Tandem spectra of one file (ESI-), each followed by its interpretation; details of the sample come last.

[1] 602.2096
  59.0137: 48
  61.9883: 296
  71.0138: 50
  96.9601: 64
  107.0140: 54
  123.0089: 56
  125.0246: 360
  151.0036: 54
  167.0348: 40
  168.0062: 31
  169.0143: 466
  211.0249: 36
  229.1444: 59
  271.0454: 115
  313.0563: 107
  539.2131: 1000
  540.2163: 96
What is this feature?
Not annotated. Energy setting: 27.5.

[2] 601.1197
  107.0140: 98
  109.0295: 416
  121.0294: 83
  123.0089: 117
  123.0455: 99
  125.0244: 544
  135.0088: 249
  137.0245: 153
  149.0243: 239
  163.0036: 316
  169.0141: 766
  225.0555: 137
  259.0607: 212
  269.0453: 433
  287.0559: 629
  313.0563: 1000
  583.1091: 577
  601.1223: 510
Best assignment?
Composition C28H25O15-; not identified further. Estimated probability 1.00. Energy setting: 27.5.
Peak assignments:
- 109.0295: C6H5O2-
- 121.0294: C7H5O2-
- 123.0455: C7H7O2-
- 125.0244: C6H5O3-
- 137.0245: C7H5O3-
- 149.0243: C8H5O3-
- 169.0141: C7H5O5-
- 225.0555: C14H9O3-
- 259.0607: C14H11O5-
- 269.0453: C15H9O5-
- 287.0559: C15H11O6-
- 313.0563: C13H13O9-
- 583.1091: C28H23O14- (loss of H2O)
- 601.1223: C28H25O15- precursor

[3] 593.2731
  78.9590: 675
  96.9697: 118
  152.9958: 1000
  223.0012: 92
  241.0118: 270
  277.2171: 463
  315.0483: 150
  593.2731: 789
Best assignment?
Lipid: LPI 18:3 (C27H47O12P, [M-H]-). Energy setting: 27.5.
Peak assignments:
- 78.9590: O3P-
- 96.9697: H2O4P-
- 152.9958: C3H6O5P-
- 223.0012: C6H8O7P-
- 241.0118: C6H10O8P-
- 277.2171: C18H29O2-
- 315.0483: C9H16O10P-
- 593.2731: C27H46O12P- precursor

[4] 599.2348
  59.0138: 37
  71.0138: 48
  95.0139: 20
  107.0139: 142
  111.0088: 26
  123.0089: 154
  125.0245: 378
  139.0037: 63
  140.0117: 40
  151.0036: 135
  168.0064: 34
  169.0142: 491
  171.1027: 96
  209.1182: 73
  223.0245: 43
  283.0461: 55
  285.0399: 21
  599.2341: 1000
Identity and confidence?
C28H39O14-; most likely C28H40O14 as [M-H]-. No structure assigned. Estimated probability 0.98. Energy setting: 27.5.
Structure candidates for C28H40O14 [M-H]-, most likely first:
- CC1=CCC(C(C)(C)OC2OC(COC3OC(CO)C(O)C3OC(=O)c3cc(O)c(O)c(O)c3)C(O)C(O)C2O)CC1: 16%
- none of these: 84%
Peak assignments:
- 59.0138: C2H3O2-
- 71.0138: C3H3O2-
- 95.0139: C5H3O2-
- 111.0088: C5H3O3-
- 125.0245: C6H5O3-
- 169.0142: C7H5O5-
- 171.1027: C9H15O3-
- 209.1182: C12H17O3-
- 223.0245: C10H7O6-
- 283.0461: C12H11O8-
- 599.2341: C28H39O14- precursor

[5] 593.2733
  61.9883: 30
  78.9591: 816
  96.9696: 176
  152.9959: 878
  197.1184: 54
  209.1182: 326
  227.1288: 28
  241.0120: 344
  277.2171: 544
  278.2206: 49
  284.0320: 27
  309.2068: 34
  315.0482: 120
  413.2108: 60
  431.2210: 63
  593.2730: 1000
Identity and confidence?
LPI 18:3, C27H47O12P, [M-H]-; lysophosphatidylinositol by its class-specific fragments. Double-bond position and branching are not determined. Energy setting: 27.5.
Peak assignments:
- 78.9591: O3P-
- 96.9696: H2O4P-
- 152.9959: C3H6O5P-
- 197.1184: C11H17O3-
- 209.1182: C12H17O3-
- 241.0120: C6H10O8P-
- 277.2171: C18H29O2-
- 315.0482: C9H16O10P-
- 413.2108: C21H34O6P-
- 431.2210: C21H36O7P-
- 593.2730: C27H46O12P- precursor

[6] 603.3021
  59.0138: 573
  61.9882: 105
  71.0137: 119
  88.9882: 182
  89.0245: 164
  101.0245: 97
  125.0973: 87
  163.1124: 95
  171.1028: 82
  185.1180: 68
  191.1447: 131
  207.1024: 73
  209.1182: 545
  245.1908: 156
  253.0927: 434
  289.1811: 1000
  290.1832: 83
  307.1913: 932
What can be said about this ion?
Composition C29H47O13-; not identified further. Estimated probability 0.95. Energy setting: 27.5.
Peak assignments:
- 59.0138: C2H3O2-
- 71.0137: C3H3O2-
- 88.9882: C2HO4-
- 89.0245: C3H5O3-
- 101.0245: C4H5O3-
- 125.0973: C8H13O-
- 163.1124: C11H15O-
- 171.1028: C9H15O3-
- 185.1180: C10H17O3-
- 191.1447: C13H19O-
- 207.1024: C12H15O3-
- 209.1182: C12H17O3-
- 245.1908: C17H25O-
- 253.0927: C9H17O8-
- 289.1811: C18H25O3-
- 307.1913: C18H27O4-

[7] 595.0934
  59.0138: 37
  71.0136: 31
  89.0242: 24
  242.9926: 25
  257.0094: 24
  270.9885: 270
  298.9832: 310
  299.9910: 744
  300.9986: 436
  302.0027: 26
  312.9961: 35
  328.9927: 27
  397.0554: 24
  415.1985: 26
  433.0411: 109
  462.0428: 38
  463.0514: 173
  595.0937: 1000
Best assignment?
C25H23O17-; most likely C25H24O17 as [M-H]-. No structure assigned. Estimated probability 0.97. Energy setting: 27.5.
Peak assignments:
- 59.0138: C2H3O2-
- 71.0136: C3H3O2-
- 433.0411: C19H13O12-
- 463.0514: C20H15O13-
- 595.0937: C25H23O17- precursor

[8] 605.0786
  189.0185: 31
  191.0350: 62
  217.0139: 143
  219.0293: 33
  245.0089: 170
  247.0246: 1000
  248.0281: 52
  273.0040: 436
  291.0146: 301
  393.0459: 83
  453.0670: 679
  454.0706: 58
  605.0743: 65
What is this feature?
C26H21O17-; most likely C26H22O17 as [M-H]-. No structure assigned. Estimated probability 1.00. Energy setting: 27.5.
Peak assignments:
- 191.0350: C10H7O4-
- 247.0246: C12H7O6-
- 291.0146: C13H7O8-
- 393.0459: C17H13O11-
- 453.0670: C19H17O13-
- 605.0743: C26H21O17- precursor

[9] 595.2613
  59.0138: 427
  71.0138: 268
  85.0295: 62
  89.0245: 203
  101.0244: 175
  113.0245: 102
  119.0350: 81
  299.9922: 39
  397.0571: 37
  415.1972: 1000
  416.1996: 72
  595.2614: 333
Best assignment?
The ion is best explained as C26H43O15-. Energy setting: 27.5.
Peak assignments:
- 59.0138: C2H3O2-
- 71.0138: C3H3O2-
- 85.0295: C4H5O2-
- 89.0245: C3H5O3-
- 101.0244: C4H5O3-
- 113.0245: C5H5O3-
- 119.0350: C4H7O4-
- 415.1972: C20H31O9-
- 595.2614: C26H43O15- precursor

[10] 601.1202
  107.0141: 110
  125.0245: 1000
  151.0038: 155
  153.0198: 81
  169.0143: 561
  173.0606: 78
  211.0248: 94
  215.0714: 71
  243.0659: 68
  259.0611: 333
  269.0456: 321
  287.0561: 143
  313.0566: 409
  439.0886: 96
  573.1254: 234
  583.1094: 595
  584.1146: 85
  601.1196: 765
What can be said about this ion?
C28H25O15-; most likely C28H26O15 as [M-H]-. No structure assigned. Estimated probability 1.00. Energy setting: 27.5.
Peak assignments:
- 125.0245: C6H5O3-
- 153.0198: C7H5O4-
- 169.0143: C7H5O5-
- 173.0606: C11H9O2-
- 211.0248: C9H7O6-
- 215.0714: C13H11O3-
- 243.0659: C14H11O4-
- 259.0611: C14H11O5-
- 269.0456: C15H9O5-
- 287.0561: C15H11O6-
- 313.0566: C13H13O9-
- 439.0886: C19H19O12-
- 573.1254: C27H25O14- (loss of CO)
- 583.1094: C28H23O14- (loss of H2O)
- 601.1196: C28H25O15- precursor

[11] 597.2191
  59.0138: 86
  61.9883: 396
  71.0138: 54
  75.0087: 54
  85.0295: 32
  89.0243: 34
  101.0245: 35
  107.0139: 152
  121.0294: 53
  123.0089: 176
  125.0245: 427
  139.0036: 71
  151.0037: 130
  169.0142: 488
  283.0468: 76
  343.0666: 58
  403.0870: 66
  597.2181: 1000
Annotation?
Composition C28H37O14-; not identified further. Estimated probability 1.00. Energy setting: 27.5.
Peak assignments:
- 59.0138: C2H3O2-
- 71.0138: C3H3O2-
- 75.0087: C2H3O3-
- 85.0295: C4H5O2-
- 89.0243: C3H5O3-
- 101.0245: C4H5O3-
- 121.0294: C7H5O2-
- 125.0245: C6H5O3-
- 169.0142: C7H5O5-
- 283.0468: C12H11O8-
- 343.0666: C14H15O10-
- 597.2181: C28H37O14- precursor

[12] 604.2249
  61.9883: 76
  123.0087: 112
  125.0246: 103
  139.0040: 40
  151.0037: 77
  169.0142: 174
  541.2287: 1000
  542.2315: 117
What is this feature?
No confident match or formula. Energy setting: 27.5.

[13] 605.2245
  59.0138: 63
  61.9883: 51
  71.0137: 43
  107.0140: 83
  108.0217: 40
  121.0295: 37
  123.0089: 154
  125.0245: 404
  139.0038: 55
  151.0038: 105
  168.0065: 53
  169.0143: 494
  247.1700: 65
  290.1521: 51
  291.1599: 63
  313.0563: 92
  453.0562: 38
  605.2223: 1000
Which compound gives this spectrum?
Tentative composition C30H37O13-. Estimated probability 0.90. Energy setting: 27.5.
Peak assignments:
- 59.0138: C2H3O2-
- 71.0137: C3H3O2-
- 121.0295: C7H5O2-
- 125.0245: C6H5O3-
- 168.0065: C7H4O5-•
- 169.0143: C7H5O5-
- 247.1700: C16H23O2-
- 290.1521: C17H22O4-•
- 291.1599: C17H23O4-
- 313.0563: C13H13O9-
- 605.2223: C30H37O13- precursor

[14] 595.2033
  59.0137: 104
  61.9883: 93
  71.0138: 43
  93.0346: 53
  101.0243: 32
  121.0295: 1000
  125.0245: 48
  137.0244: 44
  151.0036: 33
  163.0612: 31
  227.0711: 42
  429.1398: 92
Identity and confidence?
Composition C28H35O14-; not identified further. Estimated probability 0.98. Energy setting: 27.5.
Structure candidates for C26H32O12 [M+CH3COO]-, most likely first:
- CC1OC(OCC2OC(Oc3ccc(COC(=O)c4ccccc4)cc3)C(O)C(O)C2O)C(O)C(O)C1O: 10%
- none of these: 90%
Peak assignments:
- 59.0137: C2H3O2-
- 71.0138: C3H3O2-
- 93.0346: C6H5O-
- 121.0295: C7H5O2-
- 125.0245: C6H5O3-
- 137.0244: C7H5O3-
- 227.0711: C14H11O3-
- 429.1398: C19H25O11-

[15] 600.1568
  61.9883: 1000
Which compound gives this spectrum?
No annotation. Energy setting: 27.5.

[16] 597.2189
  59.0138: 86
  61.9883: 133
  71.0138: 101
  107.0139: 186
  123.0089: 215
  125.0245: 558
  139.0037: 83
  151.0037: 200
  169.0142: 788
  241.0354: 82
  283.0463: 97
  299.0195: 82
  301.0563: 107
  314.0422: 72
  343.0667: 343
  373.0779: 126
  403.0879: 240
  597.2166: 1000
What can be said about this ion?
Composition C28H37O14-; not identified further. Estimated probability 1.00. Energy setting: 27.5.
Peak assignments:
- 59.0138: C2H3O2-
- 71.0138: C3H3O2-
- 125.0245: C6H5O3-
- 169.0142: C7H5O5-
- 241.0354: C10H9O7-
- 283.0463: C12H11O8-
- 301.0563: C12H13O9-
- 343.0667: C14H15O10-
- 373.0779: C15H17O11-
- 403.0879: C16H19O12-
- 597.2166: C28H37O14- precursor

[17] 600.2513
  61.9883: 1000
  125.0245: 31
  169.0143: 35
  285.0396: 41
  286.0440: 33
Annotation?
Unassigned. Energy setting: 27.5.

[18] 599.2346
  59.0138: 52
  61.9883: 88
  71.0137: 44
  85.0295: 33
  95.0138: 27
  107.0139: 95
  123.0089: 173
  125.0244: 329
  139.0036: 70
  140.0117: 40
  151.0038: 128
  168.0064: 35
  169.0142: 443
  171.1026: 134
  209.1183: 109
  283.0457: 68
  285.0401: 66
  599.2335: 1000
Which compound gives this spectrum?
Composition C28H39O14-; not identified further. Estimated probability 1.00. Energy setting: 27.5.
Peak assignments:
- 59.0138: C2H3O2-
- 71.0137: C3H3O2-
- 85.0295: C4H5O2-
- 95.0138: C5H3O2-
- 125.0244: C6H5O3-
- 169.0142: C7H5O5-
- 171.1026: C9H15O3-
- 209.1183: C12H17O3-
- 283.0457: C12H11O8-
- 285.0401: C15H9O6-
- 599.2335: C28H39O14- precursor

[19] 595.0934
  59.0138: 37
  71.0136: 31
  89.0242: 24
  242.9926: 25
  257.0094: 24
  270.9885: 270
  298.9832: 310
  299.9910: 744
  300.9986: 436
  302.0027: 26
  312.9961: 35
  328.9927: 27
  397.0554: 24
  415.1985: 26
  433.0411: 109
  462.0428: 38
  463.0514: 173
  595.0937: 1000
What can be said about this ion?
C25H23O17-; most likely C25H24O17 as [M-H]-. No structure assigned. Estimated probability 0.97. Energy setting: 27.5.
Peak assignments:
- 59.0138: C2H3O2-
- 71.0136: C3H3O2-
- 433.0411: C19H13O12-
- 463.0514: C20H15O13-
- 595.0937: C25H23O17- precursor

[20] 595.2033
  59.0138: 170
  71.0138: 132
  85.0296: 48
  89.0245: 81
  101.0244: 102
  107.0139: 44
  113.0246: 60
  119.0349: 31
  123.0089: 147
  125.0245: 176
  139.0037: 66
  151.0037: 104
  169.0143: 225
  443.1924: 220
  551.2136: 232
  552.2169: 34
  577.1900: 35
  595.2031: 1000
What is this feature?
Composition C28H35O14-; not identified further. Estimated probability 0.99. Energy setting: 27.5.
Peak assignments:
- 59.0138: C2H3O2-
- 71.0138: C3H3O2-
- 85.0296: C4H5O2-
- 89.0245: C3H5O3-
- 101.0244: C4H5O3-
- 113.0246: C5H5O3-
- 119.0349: C4H7O4-
- 125.0245: C6H5O3-
- 169.0143: C7H5O5-
- 443.1924: C21H31O10-
- 551.2136: C27H35O12- (loss of CO2)
- 595.2031: C28H35O14- precursor

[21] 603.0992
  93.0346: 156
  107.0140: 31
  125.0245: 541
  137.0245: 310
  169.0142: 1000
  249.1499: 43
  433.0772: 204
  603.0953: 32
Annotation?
Composition C27H23O16-; not identified further. Likely class: Benzene and substituted derivatives. Estimated probability 1.00. Energy setting: 27.5.
Peak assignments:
- 93.0346: C6H5O-
- 125.0245: C6H5O3-
- 137.0245: C7H5O3-
- 169.0142: C7H5O5-
- 433.0772: C20H17O11-
- 603.0953: C27H23O16- precursor

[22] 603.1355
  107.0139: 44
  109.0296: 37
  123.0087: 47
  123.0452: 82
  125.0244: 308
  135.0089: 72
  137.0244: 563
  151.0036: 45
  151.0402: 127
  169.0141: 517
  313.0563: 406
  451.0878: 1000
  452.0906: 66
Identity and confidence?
C28H27O15-; most likely C28H28O15 as [M-H]-. No structure assigned. Estimated probability 0.79. Energy setting: 27.5.
Peak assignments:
- 123.0452: C7H7O2-
- 125.0244: C6H5O3-
- 137.0244: C7H5O3-
- 151.0402: C8H7O3-
- 169.0141: C7H5O5-
- 313.0563: C13H13O9-
- 451.0878: C20H19O12-

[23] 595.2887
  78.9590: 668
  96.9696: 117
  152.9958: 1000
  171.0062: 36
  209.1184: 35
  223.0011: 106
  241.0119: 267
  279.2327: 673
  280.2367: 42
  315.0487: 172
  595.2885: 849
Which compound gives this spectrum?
Level 3: LPI 18:2 | C27H49O12P | [M-H]-. Energy setting: 27.5.
Peak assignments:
- 78.9590: O3P-
- 96.9696: H2O4P-
- 152.9958: C3H6O5P-
- 223.0011: C6H8O7P-
- 241.0119: C6H10O8P-
- 279.2327: C18H31O2-
- 315.0487: C9H16O10P-
- 595.2885: C27H48O12P- precursor

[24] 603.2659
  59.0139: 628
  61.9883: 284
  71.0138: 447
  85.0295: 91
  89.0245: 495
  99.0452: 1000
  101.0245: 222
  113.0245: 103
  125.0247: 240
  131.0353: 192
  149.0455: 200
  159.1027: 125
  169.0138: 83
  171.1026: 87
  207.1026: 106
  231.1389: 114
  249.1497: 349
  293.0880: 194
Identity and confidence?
Tentative composition C28H43O14-. Estimated probability 0.89. Energy setting: 27.5.
Peak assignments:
- 59.0139: C2H3O2-
- 71.0138: C3H3O2-
- 85.0295: C4H5O2-
- 89.0245: C3H5O3-
- 99.0452: C5H7O2-
- 101.0245: C4H5O3-
- 113.0245: C5H5O3-
- 125.0247: C6H5O3-
- 131.0353: C5H7O4-
- 149.0455: C5H9O5-
- 159.1027: C8H15O3-
- 169.0138: C7H5O5-
- 171.1026: C9H15O3-
- 207.1026: C12H15O3-
- 231.1389: C15H19O2-
- 249.1497: C15H21O3-
- 293.0880: C11H17O9-

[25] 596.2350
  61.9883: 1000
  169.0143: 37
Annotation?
Precursor ion composition C28H38NO13-; no structure assigned. Energy setting: 27.5.

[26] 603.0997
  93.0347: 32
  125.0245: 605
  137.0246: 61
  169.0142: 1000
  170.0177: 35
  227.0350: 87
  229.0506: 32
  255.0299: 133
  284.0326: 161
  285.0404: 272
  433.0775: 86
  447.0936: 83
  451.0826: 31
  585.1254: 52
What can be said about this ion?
C27H23O16-; most likely C27H24O16 as [M-H]-. No structure assigned. Likely class: Benzene and substituted derivatives. Estimated probability 0.95. Energy setting: 27.5.
Structure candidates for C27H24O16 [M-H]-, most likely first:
- O=C(OCC1OC(OC(=O)c2cc(O)c(O)c(O)c2)C(OC(=O)c2cc(O)c(O)c(O)c2)C(O)C1O)c1ccc(O)cc1 (in silico): 8%
- O=C(OCC1OC(OC(=O)c2cc(O)c(O)c(O)c2)C(OC(=O)c2ccc(O)cc2)C(O)C1O)c1cc(O)c(O)c(O)c1 (in silico): 6%
- none of these: 86%
Peak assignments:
- 125.0245: C6H5O3-
- 137.0246: C7H5O3-
- 169.0142: C7H5O5-
- 227.0350: C13H7O4-
- 284.0326: C15H8O6-•
- 285.0404: C15H9O6-
- 433.0775: C20H17O11-
- 447.0936: C21H19O11-

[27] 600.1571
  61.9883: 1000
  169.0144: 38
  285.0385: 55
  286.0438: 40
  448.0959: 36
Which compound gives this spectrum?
Level 4: C25H30NO16-. Energy setting: 27.5.

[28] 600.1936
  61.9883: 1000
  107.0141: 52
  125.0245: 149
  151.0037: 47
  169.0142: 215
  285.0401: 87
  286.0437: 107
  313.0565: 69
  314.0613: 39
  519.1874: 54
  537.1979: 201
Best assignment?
The ion is best explained as C26H34NO15-. Energy setting: 27.5.
Peak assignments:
- 125.0245: C6H5O3-
- 169.0142: C7H5O5-
- 285.0401: C15H9O6-
- 313.0565: C13H13O9-

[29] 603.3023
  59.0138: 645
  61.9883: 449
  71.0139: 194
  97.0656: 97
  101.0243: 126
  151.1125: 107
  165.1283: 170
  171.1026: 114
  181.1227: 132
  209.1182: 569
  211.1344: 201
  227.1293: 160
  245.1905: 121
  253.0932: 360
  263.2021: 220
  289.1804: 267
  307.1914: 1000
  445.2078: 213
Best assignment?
Composition C29H47O13-; not identified further. Estimated probability 0.96. Energy setting: 27.5.
Peak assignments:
- 59.0138: C2H3O2-
- 71.0139: C3H3O2-
- 97.0656: C6H9O-
- 101.0243: C4H5O3-
- 151.1125: C10H15O-
- 165.1283: C11H17O-
- 171.1026: C9H15O3-
- 181.1227: C11H17O2-
- 209.1182: C12H17O3-
- 211.1344: C12H19O3-
- 227.1293: C12H19O4-
- 253.0932: C9H17O8-
- 263.2021: C17H27O2-
- 307.1914: C18H27O4-
- 445.2078: C21H33O10-

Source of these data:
Species named by the depositors: Toxicodendron succedaneum
Instrument: Q Exactive
Data set: Reference metabolome of Toxicodendron succedaneum, several tissues, redundant spectra removed
